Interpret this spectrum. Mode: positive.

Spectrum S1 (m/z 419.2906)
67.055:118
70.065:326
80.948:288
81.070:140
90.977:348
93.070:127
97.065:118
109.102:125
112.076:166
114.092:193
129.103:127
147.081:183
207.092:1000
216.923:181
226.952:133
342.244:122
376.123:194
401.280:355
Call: The ion is C24H39N2O4+. RT = 4.4 min.
Assigned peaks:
- 401.280 C24H37N2O3+ (loss of H2O)
- 342.244 C22H32NO2+ (loss of C2H7NO2)
- 207.092 C14H11N2+
- 147.081 C10H11O+
- 129.103 C6H13N2O+
- 114.092 C6H12NO+
- 112.076 C6H10NO+
- 109.102 C8H13+
- 97.065 C6H9O+
- 93.070 C7H9+
- 81.070 C6H9+
- 70.065 C4H8N+
- 67.055 C5H7+
